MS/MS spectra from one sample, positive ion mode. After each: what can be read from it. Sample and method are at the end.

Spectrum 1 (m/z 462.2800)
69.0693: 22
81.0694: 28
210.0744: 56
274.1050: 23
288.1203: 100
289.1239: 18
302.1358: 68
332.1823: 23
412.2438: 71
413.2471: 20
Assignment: C26H40NO6+; most likely C26H39NO6 as [M+H]+. No structure assigned. Retention 8.5 min.
Peak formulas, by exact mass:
69.0693: C5H9+
81.0694: C6H9+
210.0744: C10H12NO4+
274.1050: C15H16NO4+
288.1203: C16H18NO4+
302.1358: C17H20NO4+
332.1823: C19H26NO4+
412.2438: C25H34NO4+

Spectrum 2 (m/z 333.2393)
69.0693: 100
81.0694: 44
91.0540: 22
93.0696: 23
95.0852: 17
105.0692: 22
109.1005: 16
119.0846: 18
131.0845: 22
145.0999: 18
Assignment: Composition C21H33O3+; not identified further. Retention 8.6 min.
Peak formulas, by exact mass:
69.0693: C5H9+
81.0694: C6H9+
91.0540: C7H7+
93.0696: C7H9+
95.0852: C7H11+
105.0692: C8H9+
109.1005: C8H13+
119.0846: C9H11+
131.0845: C10H11+

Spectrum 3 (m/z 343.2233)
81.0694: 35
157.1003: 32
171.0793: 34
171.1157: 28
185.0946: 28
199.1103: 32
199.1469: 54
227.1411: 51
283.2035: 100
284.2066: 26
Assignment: Composition C22H31O3+; not identified further. Retention 8.7 min.
Peak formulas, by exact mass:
81.0694: C6H9+
157.1003: C12H13+
171.0793: C12H11O+
171.1157: C13H15+
185.0946: C13H13O+
199.1103: C14H15O+
199.1469: C15H19+
227.1411: C16H19O+
283.2035: C20H27O+

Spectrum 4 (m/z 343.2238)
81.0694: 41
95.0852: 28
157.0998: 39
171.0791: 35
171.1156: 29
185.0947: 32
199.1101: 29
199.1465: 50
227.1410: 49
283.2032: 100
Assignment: Composition C22H31O3+; not identified further. Retention 8.8 min.
Peak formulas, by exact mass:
81.0694: C6H9+
95.0852: C7H11+
157.0998: C12H13+
171.0791: C12H11O+
171.1156: C13H15+
185.0947: C13H13O+
199.1101: C14H15O+
199.1465: C15H19+
227.1410: C16H19O+
283.2032: C20H27O+

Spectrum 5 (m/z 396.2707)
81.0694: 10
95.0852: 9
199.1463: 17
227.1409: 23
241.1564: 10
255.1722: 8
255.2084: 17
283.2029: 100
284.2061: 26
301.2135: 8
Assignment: C22H38NO5+; most likely C22H34O5 as [M+NH4]+. No structure assigned. Retention 8.8 min.
Peak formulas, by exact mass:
81.0694: C6H9+
95.0852: C7H11+
199.1463: C15H19+
255.2084: C19H27+
283.2029: C20H27O+
301.2135: C20H29O2+
Structure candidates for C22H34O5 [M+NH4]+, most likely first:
CC(=O)OC1CC(C)C2CC2C2=C(C(O)OC2O)C1C(C)CCC=C(C)C, p=0.10
CC(=O)OC1CC(C(C)C)C2CC(O)C(C)C3(O)CC(=O)C(C)=C3CC12C, p=0.04
other, p=0.86

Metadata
Listed for the study as a whole: Taonia atomaria, Dictyota dichotoma, Dictyota spiralis, Padina pavonica
Mass spectrometer: HR-LCMS q-Tof
Study design: Surface extracts (5 s methanol) and total extracts (24 h methanol) of four brown algae species were profiled by LC-MS. The design allows comparison of surface versus whole-tissue metabolomes across species.
Material: brown alga thallus
Study: 4 seaweed surface and total metabolome Villefranche CMAPO project
